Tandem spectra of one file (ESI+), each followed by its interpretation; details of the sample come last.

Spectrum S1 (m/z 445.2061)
strong (>30%): 265.143 [C15H21O4+]
medium (5-30%): 111.044 [C6H7O2+] 175.075 [C11H11O2+] 187.112 [C13H15O+] 193.086 [C11H13O3+] 199.112 [C14H15O+] 217.122 [C14H17O2+] 229.122 [C15H17O2+] 247.133 [C15H19O3+] 266.146
Interpretation: C21H32O10, [M+H]+, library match (level 2). SMILES CC(C=CC1(O)C2(C)COC1(C)CC(OC1OC(CO)C(O)C(O)C1O)C2)=CC(=O)O No standard was run, so an isomer is possible. Retention 2.1 min.

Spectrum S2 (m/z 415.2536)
strong (>30%): 89.060 [C4H9O2+] 133.086
medium (5-30%): 87.045 [C4H7O2+] 90.063 177.112 216.123
weak (<5%): 134.089
Interpretation: Tentative: Nonaethylene glycol (C18H38O10, [M+H]+), OCCOCCOCCOCCOCCOCCOCCOCCOCCO, or a close isomer. Retention 2.2 min.

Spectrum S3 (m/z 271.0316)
strong (>30%): 108.045 [C6H6NO+] 156.011 [C6H6NO2S+ (piece *S(=O)(=O)c1ccc(N)cc1)]
medium (5-30%): 92.050 [C6H6N+ (piece *c1ccc(N)cc1)] 123.117 157.015 271.032 [C9H11N4O2S2+ precursor]
weak (<5%): 185.128
Interpretation: sulfamethizole, C9H10N4O2S2, [M+H]+, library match (level 2). SMILES Cc1nnc(NS(=O)(=O)c2ccc(N)cc2)s1. Retention 2.2 min.

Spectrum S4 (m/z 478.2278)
strong (>30%): 85.029 [C4H5O2+] 87.045 [C4H7O2+] 97.029 [C5H5O2+] 107.049 [C7H7O+] 115.039 [C5H7O3+] 133.050 [C5H9O4+] 149.060 [C9H9O2+] 149.096 [C10H13O+]
medium (5-30%): 145.049 [C6H9O4+] 173.096 [C12H13O+]
Interpretation: Level 2: C21H32O11 | [M+NH4]+ | CC(CCc1ccc(O)cc1)OC1OC(COC2OCC(O)(CO)C2O)C(O)C(O)C1O Stereochemistry is not determined. Retention 2.2 min.

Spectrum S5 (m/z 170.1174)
strong (>30%): 79.055 [C6H7+ loss of C3H9NO2] 83.086 [C6H11+ loss of C3H5NO2] 97.102 [C7H13+ loss of C2H3NO2] 107.086 [C8H11+ loss of CH5NO2] 124.112 [C8H14N+ loss of CH2O2] 125.096 [C8H13O+ loss of CH3NO] 135.080 [C9H11O+ loss of H2O + NH3] 142.123 [C8H16NO+ loss of CO] 170.117 [C9H16NO2+ precursor]
medium (5-30%): 153.091 [C9H13O2+ loss of NH3]
Interpretation: Composition C9H16NO2+; not identified further. (p = 1.00). Retention 2.2 min.

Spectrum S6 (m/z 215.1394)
strong (>30%): 154.123 [C9H16NO+ loss of CH3NO2] 155.107 [C9H15O2+ loss of CH4N2O] 172.133 [C9H18NO2+ loss of HNCO] 215.139 [C10H19N2O3+ precursor]
medium (5-30%): 85.040 [C3H5N2O+] 87.056 [C3H7N2O+] 95.086 [C7H11+] 109.101 [C8H13+] 137.096 [C9H13O+ loss of CH6N2O2] 155.126
Interpretation: C10H19N2O3+; most likely C10H18N2O3 as [M+H]+. No structure assigned. (p = 0.93). Retention 2.2 min.
Possible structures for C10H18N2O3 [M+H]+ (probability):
- Dethiobiotin, CC1NC(=O)NC1CCCCCC(=O)O, p=0.38
- 2-[1-[(carbamoylamino)methyl]cyclohexyl]acetic acid, NC(=O)NCC1(CC(=O)O)CCCCC1, p=0.04
- not listed, p=0.58

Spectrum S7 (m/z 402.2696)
strong (>30%): 89.060 [C4H9O2+] 133.086
medium (5-30%): 87.045 [C4H7O2+] 90.064 134.089 177.112 385.243 [C17H37O9+ loss of NH3]
Interpretation: C17H40NO9+; most likely C17H36O9 as [M+NH4]+. No structure assigned. Likely class: Organooxygen compounds. (p = 0.97). Retention 2.2 min.
Possible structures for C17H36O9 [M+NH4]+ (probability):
- COCCOCCOCCOCCOCCOCCOCCOCCO, p=0.23
- OCCOCCOCCOCCCOCCOCCOCCOCCO (in silico), p=0.06
- OCCOCCOCCCOCCOCCOCCOCCOCCO (in silico), p=0.03
- not listed, p=0.68

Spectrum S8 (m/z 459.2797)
strong (>30%): 89.060 [C4H9O2+] 133.086
medium (5-30%): 87.045 [C4H7O2+] 134.089 177.112
weak (<5%): 90.063
Interpretation: Formula C20H42O11, ion [M+H]+. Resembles decaethylene glycol (OCCOCCOCCOCCOCCOCCOCCOCCOCCOCCO) but not peak for peak; possibly an isomer. Class: Organic oxygen compounds / Organooxygen compounds. Retention 2.3 min.

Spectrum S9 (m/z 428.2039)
strong (>30%): 104.107 [C5H14NO+] 184.073 [C5H15NO4P+]
medium (5-30%): 86.097 [C5H12N+] 87.045 [C4H7O2+] 89.060 [C4H9O2+] 131.070 [C6H11O3+] 133.086 185.077 410.193 [C17H33NO8P+ loss of H2O] 428.204 [C17H35NO9P+ precursor]
Interpretation: [M+H]+ of LPC 9:1;O2, C17H34NO9P. (p = 0.91). Retention 2.3 min.

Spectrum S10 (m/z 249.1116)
strong (>30%): 249.112 [C14H17O4+ precursor]
medium (5-30%): 129.070 [C10H9+] 131.085 [C10H11+] 159.080 [C11H11O+ loss of C3H6O3] 175.096 187.075 [C12H11O2+ loss of C2H6O2] 189.091 [C12H13O2+ loss of C2H4O2] 204.078 [C12H12O3+•] 213.112 231.101 [C14H15O3+ loss of H2O]
Interpretation: Composition C14H17O4+; not identified further. (p = 1.00). Retention 2.3 min.

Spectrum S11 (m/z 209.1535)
strong (>30%): 93.070 [C7H9+] 99.044 [C5H7O2+] 99.081 [C6H11O+] 123.081 [C8H11O+ loss of C5H10O] 125.096 [C8H13O+ loss of C5H8O] 133.101 151.112 [C10H15O+ loss of C3H6O] 153.091 [C9H13O2+ loss of C4H8]
medium (5-30%): 83.050 [C5H7O+] 209.153 [C13H21O2+ precursor]
Interpretation: Composition C13H21O2+; not identified further. (p = 1.00). Retention 2.3 min.

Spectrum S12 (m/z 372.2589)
strong (>30%): 89.060 [C4H9O2+] 133.086
medium (5-30%): 87.045 [C4H7O2+] 103.076 [C5H11O2+] 134.089 147.101 [C7H15O3+] 177.112 191.128 [C9H19O4+] 355.232 [C16H35O8+ loss of NH3]
weak (<5%): 90.063
Interpretation: C16H38NO8+; most likely C16H34O8 as [M+NH4]+. No structure assigned. Likely class: Organooxygen compounds. (p = 0.98). Retention 2.3 min.
Possible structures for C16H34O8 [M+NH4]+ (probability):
- COCCOCCOCCOCCOCCOCCOCCOC, p=0.08
- CC(O)COC(C)COCCOCCOCCOCCOCCO (in silico), p=0.06
- OCCCOCCOCCOCCOCCOCCOCCCO, p=0.04
- not listed, p=0.82

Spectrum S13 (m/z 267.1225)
strong (>30%): 249.112 [C14H17O4+ loss of H2O]
medium (5-30%): 131.086 [C10H11+] 159.080 [C11H11O+] 161.096 [C11H13O+] 187.075 [C12H11O2+ loss of C2H8O3] 189.091 [C12H13O2+ loss of C2H6O3] 204.078 231.102 [C14H15O3+ loss of 2 H2O] 250.115
weak (<5%): 219.101 [C13H15O3+ loss of CH4O2]
Interpretation: C14H19O5+; most likely C14H18O5 as [M+H]+. No structure assigned. (p = 0.95). Retention 2.3 min.

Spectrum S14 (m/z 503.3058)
strong (>30%): 89.060 [C4H9O2+ (piece *CCOCCO)] 133.086
medium (5-30%): 87.045 [C4H7O2+] 90.063 177.112
weak (<5%): 134.089
Interpretation: [M+H]+ of undecaethylene glycol (C22H46O12); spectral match. OCCOCCOCCOCCOCCOCCOCCOCCOCCOCCOCCO. Class: Organic oxygen compounds / Organooxygen compounds. Retention 2.3 min.

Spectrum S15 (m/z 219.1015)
strong (>30%): 174.067 [C11H10O2+•] 189.091 [C12H13O2+ loss of CH2O] 201.091 [C13H13O2+ loss of H2O] 219.101 [C13H15O3+ precursor]
medium (5-30%): 129.070 [C10H9+ loss of C3H6O3] 131.086 [C10H11+ loss of C3H4O3] 141.070 [C11H9+ loss of C2H6O3] 157.065 [C11H9O+ loss of C2H6O2] 159.080 [C11H11O+ loss of C2H4O2] 190.094
Interpretation: Composition C13H15O3+; not identified further. (p = 1.00). Retention 2.3 min.

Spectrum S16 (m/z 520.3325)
strong (>30%): 89.060 [C4H9O2+ (piece *CCOCCO)] 133.086
medium (5-30%): 87.045 [C4H7O2+] 90.063 134.089 177.112 503.306 [C22H47O12+ loss of NH3]
weak (<5%): 221.138 [C10H21O5+ (piece *CCOCCOCCOCCOCCO)]
Interpretation: undecaethylene glycol, C22H46O12, [M+NH4]+, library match (level 2). SMILES OCCOCCOCCOCCOCCOCCOCCOCCOCCOCCOCCO. (Organooxygen compounds). Retention 2.4 min.

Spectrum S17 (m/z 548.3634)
strong (>30%): 89.060 [C4H9O2+] 133.086
medium (5-30%): 87.045 [C4H7O2+] 90.064 134.089 177.112 503.306 [C22H47O12+ loss of C2H7N] 504.309 548.364 [C24H54NO12+ precursor]
weak (<5%): 131.070 [C6H11O3+]
Interpretation: C24H54NO12+; most likely C24H50O12 as [M+NH4]+. No structure assigned. Likely class: Organooxygen compounds. (p = 0.92). Retention 2.4 min.
Possible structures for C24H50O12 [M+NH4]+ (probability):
- CCOCCOCCOCCOCCOCCOCCOCCOCCOCCOCCOCCO (in silico), p=0.13
- not listed, p=0.87

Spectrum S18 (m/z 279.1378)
strong (>30%): 211.075 [C14H11O2+ loss of C5H8] 225.091 [C15H13O2+ loss of C4H6] 237.091 [C16H13O2+ loss of C3H6] 279.138 [C19H19O2+ precursor]
medium (5-30%): 107.049 [C7H7O+] 117.070 [C9H9+] 135.080 [C9H11O+] 212.079 226.094 238.095
Interpretation: Composition C19H19O2+; not identified further. (p = 0.99). Retention 2.4 min.

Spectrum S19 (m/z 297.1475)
strong (>30%): 211.075 [C14H11O2+ loss of C5H10O] 225.091 [C15H13O2+ loss of C4H8O] 237.091 [C16H13O2+ loss of C3H8O] 279.138 [C19H19O2+ loss of H2O]
medium (5-30%): 107.049 [C7H7O+] 131.049 [C9H7O+] 199.075 [C13H11O2+ loss of C6H10O] 212.079 241.086 [C15H13O3+ loss of C4H8] 280.141
Interpretation: C19H21O3+; most likely C19H20O3 as [M+H]+. No structure assigned. (p = 0.97). Retention 2.4 min.
Possible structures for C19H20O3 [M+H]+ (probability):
- Acerogenin L, O=C1CCCCc2ccc(cc2)Oc2cc(ccc2O)CC1, p=0.06
- Oc1ccc2cc1Oc1ccc(cc1)CCC(O)CCC=C2 (in silico), p=0.04
- not listed, p=0.90

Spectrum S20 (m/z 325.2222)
strong (>30%): 75.045 [C3H7O2+] 113.060 [C6H9O2+] 115.076 [C6H11O2+] 133.086 173.117 [C9H17O3+] 175.039 191.128 [C9H19O4+]
medium (5-30%): 97.065 [C6H9O+] 99.081 [C6H11O+] 325.224 [C15H33O7+ precursor]
Interpretation: C15H33O7+; most likely C15H32O7 as [M+H]+. No structure assigned. Likely class: Organooxygen compounds. (p = 0.96). Retention 2.4 min.
Possible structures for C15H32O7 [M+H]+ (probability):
- CC(O)COCC(COCC(C)OCC(C)O)OCC(C)O, p=0.10
- not listed, p=0.90

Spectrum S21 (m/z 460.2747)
strong (>30%): 89.060 [C4H9O2+] 103.039 [C4H7O3+] 133.086
medium (5-30%): 87.045 [C4H7O2+] 103.076 [C5H11O2+] 131.070 [C6H11O3+] 147.065 [C6H11O4+] 147.102 [C7H15O3+] 177.112 443.248 [C19H39O11+ loss of NH3]
Interpretation: C19H42NO11+; most likely C19H38O11 as [M+NH4]+. No structure assigned. Likely class: Carboxylic acids and derivatives. (p = 0.93). Retention 2.4 min.
Possible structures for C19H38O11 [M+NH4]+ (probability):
- O=C(O)CCOCCOCCOCCOCCOCCOCCOCCOCCO, p=0.11
- COC(=O)COCCOCCOCCOCCOCCOCCOCCOCCO, p=0.09
- not listed, p=0.80

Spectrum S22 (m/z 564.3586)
strong (>30%): 89.060 [C4H9O2+ (piece *CCOCCO)] 133.086
medium (5-30%): 87.045 [C4H7O2+] 90.063 134.089 177.112 547.332 [C24H51O13+ loss of NH3]
Interpretation: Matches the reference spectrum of dodecaethylene glycol. Formula C24H50O13, ion [M+NH4]+, structure C(CO)OCCOCCOCCOCCOCCOCCOCCOCCOCCOCCOCCO. Retention 2.4 min.

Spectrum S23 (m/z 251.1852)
strong (>30%): 117.091 [C6H13O2+]
medium (5-30%): 99.081 [C6H11O+] 115.076 [C6H11O2+] 118.095 175.133 [C9H19O3+ loss of C3H8O2] 251.185 [C12H27O5+ precursor]
Interpretation: C12H27O5+; most likely C12H26O5 as [M+H]+. No structure assigned. Likely class: Organooxygen compounds. (p = 0.98). Retention 2.4 min.

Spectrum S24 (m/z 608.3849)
strong (>30%): 89.060 [C4H9O2+ (piece *CCOCCO)] 133.086
medium (5-30%): 87.045 [C4H7O2+] 134.089 177.112 591.358
weak (<5%): 90.063 131.070
Interpretation: [M+NH4]+ of HO-PEG13-OH (C26H54O14); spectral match. OCCOCCOCCOCCOCCOCCOCCOCCOCCOCCOCCOCCOCCO. Retention 2.5 min.

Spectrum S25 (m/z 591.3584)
strong (>30%): 89.060 [C4H9O2+ (piece *CCOCCO)] 133.086
medium (5-30%): 87.045 [C4H7O2+] 177.112
weak (<5%): 90.063 131.070 [C6H11O3+] 134.089
Interpretation: [M+H]+, C26H54O14, OCCOCCOCCOCCOCCOCCOCCOCCOCCOCCOCCOCCOCCO, HO-PEG13-OH [level 2]. Retention 2.5 min.

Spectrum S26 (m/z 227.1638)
strong (>30%): 109.101 [C8H13+] 123.081 [C8H11O+] 127.112 [C8H15O+] 151.112 [C10H15O+ loss of C3H8O2] 209.153 [C13H21O2+ loss of H2O]
medium (5-30%): 99.044 [C5H7O2+] 99.081 133.101 169.122 [C10H17O2+ loss of C3H6O] 191.143 [C13H19O+ loss of 2 H2O]
Interpretation: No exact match. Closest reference: 7-methylidene-10-oxo-4-propan-2-ylundec-5-enoic acid, C=C(C=CC(CCC(=O)O)C(C)C)CCC(C)=O ([M+H]+ 253.1798), shifted by -26.0157 (-C2H2). So [M+H]+ of C13H22O3. The scaffold is a hypothesis. Retention 2.5 min.

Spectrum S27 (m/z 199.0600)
strong (>30%): 140.047 [C7H8O3+•]
medium (5-30%): 95.050 [C6H7O+] 123.044 [C7H7O2+ loss of C2H4O3] 141.050 155.070 [C8H11O3+ loss of CO2] 181.049 [C9H9O4+ loss of H2O]
Interpretation: Neutral formula C9H10O5 ([M+H]+); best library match Syringic acid, SMILES COc1cc(C(=O)O)cc(OC)c1O. Retention 2.5 min.

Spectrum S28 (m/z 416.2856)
strong (>30%): 103.076 [C5H11O2+] 147.102 [C7H15O3+]
medium (5-30%): 89.060 [C4H9O2+] 104.079 133.086 399.259 [C18H39O9+ loss of NH3]
Interpretation: C18H42NO9+; most likely C18H38O9 as [M+NH4]+. No structure assigned. Likely class: Organooxygen compounds. (p = 0.97). Retention 2.5 min.
Possible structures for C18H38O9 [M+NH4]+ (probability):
- COCCOCCOCCOCCOCCOCCOCCOCCOC, p=0.17
- CC(O)COC(C)COCCOCCOCCOCCOCCOCCO (in silico), p=0.09
- COCCOCCOCCOCCOCCOCCCOCCOCCO, p=0.03
- not listed, p=0.71

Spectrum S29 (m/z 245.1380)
strong (>30%): 83.086 [C6H11+] 97.102 [C7H13+] 125.096 [C8H13O+] 128.071 189.112 [C9H17O4+ loss of C3H4O] 245.138 [C12H21O5+ precursor]
medium (5-30%): 100.076 107.086 [C8H11+] 111.044 [C6H7O2+] 227.127 [C12H19O4+ loss of H2O]
Interpretation: Composition C12H21O5+; not identified further. (p = 0.99). Retention 2.6 min.

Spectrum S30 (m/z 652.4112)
strong (>30%): 89.060 [C4H9O2+] 133.086
medium (5-30%): 87.045 [C4H7O2+] 177.112
weak (<5%): 90.063 131.070 [C6H11O3+] 134.089 635.384
Interpretation: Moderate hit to HO-PEG14-OH, OCCOCCOCCOCCOCCOCCOCCOCCOCCOCCOCCOCCOCCOCCO; C28H58O15 as [M+NH4]+. The formula is firmer than the structure. Retention 2.6 min.

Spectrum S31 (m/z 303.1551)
strong (>30%): 89.060 [C4H9O2+] 117.055 [C5H9O3+] 135.065 [C5H11O4+] 143.118 [C7H15N2O+] 259.165 [C12H23N2O4+ loss of CO2]
medium (5-30%): 100.112 [C6H14N+] 126.091 [C7H12NO+] 215.175 [C11H23N2O2+ loss of C2O4] 260.168 285.144 [C13H21N2O5+ loss of H2O]
Interpretation: Composition C13H23N2O6+; not identified further. (p = 0.94). Retention 2.6 min.

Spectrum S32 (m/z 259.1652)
strong (>30%): 143.118 [C7H15N2O+] 259.165 [C12H23N2O4+ precursor]
medium (5-30%): 89.060 [C4H9O2+] 98.097 [C6H12N+] 100.112 [C6H14N+] 114.092 [C6H12NO+] 126.091 [C7H12NO+] 142.086 [C7H12NO2+] 215.175 [C11H23N2O2+ loss of CO2] 241.155 [C12H21N2O3+ loss of H2O]
Interpretation: Composition C12H23N2O4+; not identified further. (p = 0.98). Retention 2.6 min.

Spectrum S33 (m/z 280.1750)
strong (>30%): 97.102 [C7H13+] 125.096 [C8H13O+] 189.112 [C9H17O4+ loss of C3H9NO2] 227.128 [C12H19O4+ loss of 2 H2O + NH3] 245.138 [C12H21O5+ loss of H2O + NH3]
medium (5-30%): 89.060 [C4H9O2+] 107.086 [C8H11+] 171.101 [C9H15O3+] 228.131 246.141
Interpretation: C12H26NO6+; most likely C12H22O6 as [M+NH4]+. No structure assigned. (p = 0.99). Retention 2.7 min.

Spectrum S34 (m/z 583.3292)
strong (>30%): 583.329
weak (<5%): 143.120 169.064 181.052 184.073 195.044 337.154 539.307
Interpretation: No annotation. Retention 2.7 min.

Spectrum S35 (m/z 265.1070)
strong (>30%): 145.065 [C10H9O+] 173.060 [C11H9O2+ loss of C3H8O3] 205.086 [C12H13O3+ loss of C2H4O2] 217.086 [C13H13O3+ loss of CH4O2]
medium (5-30%): 117.070 [C9H9+] 174.063 190.062 [C11H10O3+•] 203.070 [C12H11O3+ loss of C2H6O2] 206.089 209.117 [C12H17O3+ loss of C2O2]
Interpretation: Composition C14H17O5+; not identified further. (p = 1.00). Retention 2.7 min.

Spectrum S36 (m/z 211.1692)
strong (>30%): 95.086 [C7H11+] 109.101 [C8H13+] 135.117 [C10H15+ loss of C3H8O2]
medium (5-30%): 107.086 [C8H11+] 119.086 133.101 137.096 [C9H13O+ loss of C4H10O] 167.070 175.148 [C13H19+ loss of 2 H2O] 193.159 [C13H21O+ loss of H2O]
Interpretation: Composition C13H23O2+; not identified further. (p = 1.00). Retention 2.8 min.

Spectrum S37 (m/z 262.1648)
strong (>30%): 87.081 [C5H11O+] 105.091 [C5H13O2+] 114.092 [C6H12NO+]
medium (5-30%): 83.086 [C6H11+] 96.081 [C6H10N+] 106.095 132.102 [C6H14NO2+] 244.154 [C12H22NO4+ loss of H2O]
weak (<5%): 158.081 [C7H12NO3+] 262.163 [C12H24NO5+ precursor]
Interpretation: C12H24NO5+; most likely C12H23NO5 as [M+H]+. No structure assigned. (p = 0.99). Retention 2.8 min.
Possible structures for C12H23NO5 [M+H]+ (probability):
- CC(C)(CO)COC(=O)NCCCCCC(=O)O (in silico), p=0.13
- 6-[(2,4-dihydroxy-3,3-dimethylbutanoyl)amino]hexanoic acid, CC(C)(CO)C(O)C(=O)NCCCCCC(=O)O, p=0.12
- not listed, p=0.75

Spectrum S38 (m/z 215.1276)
strong (>30%): 101.060 [C5H9O2+] 111.044 [C6H7O2+] 129.055 [C6H9O3+ loss of C5H10O] 215.128 [C11H19O4+ precursor]
medium (5-30%): 83.050 [C5H7O+] 112.048 147.065 [C6H11O4+ loss of C5H8]
weak (<5%): 102.063 130.058 197.117 [C11H17O3+ loss of H2O]
Interpretation: Composition C11H19O4+; not identified further. May be an in-source fragment. (p = 1.00). Retention 2.8 min.

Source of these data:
Listed for the study as a whole: Homo sapiens, environmental samples
Acquired on: Orbitrap (Q-Exactive)
Preparation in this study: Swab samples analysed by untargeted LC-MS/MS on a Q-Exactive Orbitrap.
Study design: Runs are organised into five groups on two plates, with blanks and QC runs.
Material: swab
